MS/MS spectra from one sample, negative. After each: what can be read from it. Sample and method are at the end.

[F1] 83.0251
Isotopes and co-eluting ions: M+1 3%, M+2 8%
40.007 79
41.015 374
68.002 51 C2N2O-•
83.025 999 C3H3N2O- (precursor)
Likely formula C3H4N2O ([M-H]-, ion C3H3N2O-). Confidence 0.99. It comes off at 15.7 min. Energy setting: 77.
Structure candidates for C3H4N2O [M-H]-, most likely first: N-cyanoacetamide, CC(=O)NC#N 43% | none of these 57%

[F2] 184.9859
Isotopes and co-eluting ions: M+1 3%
78.959 999 O3P-
95.038 157
96.970 751 H2O4P-
107.849 169
Likely formula C3H7O7P ([M-H]-, ion C3H6O7P-). Confidence 0.99. It comes off at 15.6 min. Energy setting: 77.
Structure candidates for C3H7O7P [M-H]-, most likely first: 3-phosphoglyceric acid, O=C(O)C(O)COP(=O)(O)O 30% | 2-phosphoglyceric acid, O=C(O)C(CO)OP(=O)(O)O 23% | phosphono 2,3-dihydroxypropanoate, O=C(OP(=O)(O)O)C(O)CO 10% | none of these 37%

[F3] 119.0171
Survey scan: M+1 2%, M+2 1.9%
59.968 125
60.975 179 CHOS-
76.970 684 CHO2S-
88.992 59
101.007 92 C4H5OS-
116.872 54
119.017 999 C4H7O2S- (precursor)
Tentative composition C4H7O2S-. Confidence 0.51. It comes off at 15.6 min. Energy setting: 77.

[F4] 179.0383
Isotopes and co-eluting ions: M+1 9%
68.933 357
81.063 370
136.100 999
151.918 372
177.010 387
Unassigned. It comes off at 15.5 min. Energy setting: 77.

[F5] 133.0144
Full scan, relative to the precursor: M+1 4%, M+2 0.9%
43.019 83 C2H3O-
71.014 561 C3H3O2-
72.993 122 C2HO3-
89.024 99 C3H5O3-
115.004 999 C4H3O4-
133.014 509 C4H5O5- (precursor)
C4H6O5, seen as [M-H]-. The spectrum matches Malic acid, O=C(O)CC(O)C(=O)O (MSI level 2). Class: Organic acids and derivatives > Hydroxy acids and derivatives. It comes off at 15.7 min. Energy setting: 77.

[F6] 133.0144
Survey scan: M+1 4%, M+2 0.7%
43.019 101 C2H3O-
71.014 490 C3H3O2-
72.993 127 C2HO3-
89.025 84 C3H5O3-
115.004 999 C4H3O4-
133.014 531 C4H5O5- (precursor)
[M-H]- of Malic acid (C4H6O5); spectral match. O=C(O)CC(O)C(=O)O. It comes off at 15.7 min. Energy setting: 77.

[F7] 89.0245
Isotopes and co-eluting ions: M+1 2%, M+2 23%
41.003 113 C2HO-
43.019 525 C2H3O-
56.062 89
89.025 999 C3H5O3- (precursor)
Composition C3H5O3-; not identified further. Confidence 1.00. It comes off at 15.6 min. Energy setting: 77.

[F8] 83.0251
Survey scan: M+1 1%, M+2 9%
40.007 90
41.015 336
68.002 48 C2N2O-•
83.025 999 C3H3N2O- (precursor)
Likely formula C3H4N2O ([M-H]-, ion C3H3N2O-). Confidence 0.99. It comes off at 15.5 min. Energy setting: 77.
Structure candidates for C3H4N2O [M-H]-, most likely first: N-cyanoacetamide, CC(=O)NC#N 43% | none of these 57%

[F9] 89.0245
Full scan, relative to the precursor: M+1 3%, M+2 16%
43.019 330 C2H3O-
68.083 74
79.005 70
85.993 67
89.024 999 C3H5O3- (precursor)
Composition C3H5O3-; not identified further. Confidence 1.00. It comes off at 15.8 min. Energy setting: 77.

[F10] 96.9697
78.959 999 O3P-
79.958 70
83.068 69
84.957 65
96.969 303 H2O4P- (precursor)
Composition H2O4P-; not identified further. Possibly formed in the source. Confidence 0.98. It comes off at 15.8 min. Energy setting: 77.

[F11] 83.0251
40.007 69
41.015 345
63.960 47
68.002 70 C2N2O-•
83.025 999 C3H3N2O- (precursor)
Likely formula C3H4N2O ([M-H]-, ion C3H3N2O-). Confidence 0.99. It comes off at 15.7 min. Energy setting: 77.
Structure candidates for C3H4N2O [M-H]-, most likely first: N-cyanoacetamide, CC(=O)NC#N 43% | none of these 57%

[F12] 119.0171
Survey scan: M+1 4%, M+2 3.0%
59.967 99
60.975 157 CHOS-
76.970 589 CHO2S-
94.981 60
101.007 62 C4H5OS-
119.017 999 C4H7O2S- (precursor)
Tentative composition C4H7O2S-. Class: Sulfonyls. Confidence 0.51. It comes off at 15.5 min. Energy setting: 77.

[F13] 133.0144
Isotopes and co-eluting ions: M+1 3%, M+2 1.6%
43.019 83 C2H3O-
71.014 465 C3H3O2-
72.993 91 C2HO3-
89.025 68 C3H5O3-
115.004 999 C4H3O4-
133.014 487 C4H5O5- (precursor)
Level 2: Malic acid | C4H6O5 | [M-H]- | O=C(O)CC(O)C(=O)O. Belongs to Hydroxy acids and derivatives. It comes off at 15.6 min. Energy setting: 77.

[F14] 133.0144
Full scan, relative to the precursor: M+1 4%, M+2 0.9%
43.019 84 C2H3O-
71.014 547 C3H3O2-
72.993 134 C2HO3-
89.024 86 C3H5O3-
115.004 999 C4H3O4-
133.015 503 C4H5O5- (precursor)
Putatively Malic acid (C4H6O5, [M-H]-): O=C(O)CC(O)C(=O)O. Belongs to Organic acids and derivatives > Hydroxy acids and derivatives. It comes off at 15.6 min. Energy setting: 77.

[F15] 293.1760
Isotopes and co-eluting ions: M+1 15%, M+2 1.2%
53.898 72
71.014 96 C3H3O2-
78.959 152
220.147 485 C14H20O2-•
221.155 999 C14H21O2-
236.106 516 C13H16O4-•
274.882 111
Level 4: C17H25O4-. It comes off at 15.8 min. Energy setting: 77.

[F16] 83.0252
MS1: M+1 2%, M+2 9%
40.007 67
41.015 445
62.915 44
62.962 48
68.002 47 C2N2O-•
72.011 40
83.025 999 C3H3N2O- (precursor)
Likely formula C3H4N2O ([M-H]-, ion C3H3N2O-). Confidence 0.97. It comes off at 15.6 min. Energy setting: 77.
Structure candidates for C3H4N2O [M-H]-, most likely first: N-cyanoacetamide, CC(=O)NC#N 43% | none of these 57%

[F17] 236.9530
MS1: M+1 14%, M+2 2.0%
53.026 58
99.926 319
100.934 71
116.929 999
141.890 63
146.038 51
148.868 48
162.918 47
Unassigned. It comes off at 15.6 min. Energy setting: 77.

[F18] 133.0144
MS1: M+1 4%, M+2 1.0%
43.019 79 C2H3O-
71.014 576 C3H3O2-
72.993 120 C2HO3-
89.024 77 C3H5O3-
115.004 999 C4H3O4-
133.015 575 C4H5O5- (precursor)
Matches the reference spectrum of Malic acid. Formula C4H6O5, ion [M-H]-, structure O=C(O)CC(O)C(=O)O. Class: Organic acids and derivatives > Hydroxy acids and derivatives. It comes off at 15.5 min. Energy setting: 77.

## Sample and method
Organism or sample type: Escherichia coli
Acquired on: Thermo Orbitrap Exploris 240
Dose: 4x MIC
Time: 0 h
Material: bacterial cell pellet
Strain: clinical isolate
Study: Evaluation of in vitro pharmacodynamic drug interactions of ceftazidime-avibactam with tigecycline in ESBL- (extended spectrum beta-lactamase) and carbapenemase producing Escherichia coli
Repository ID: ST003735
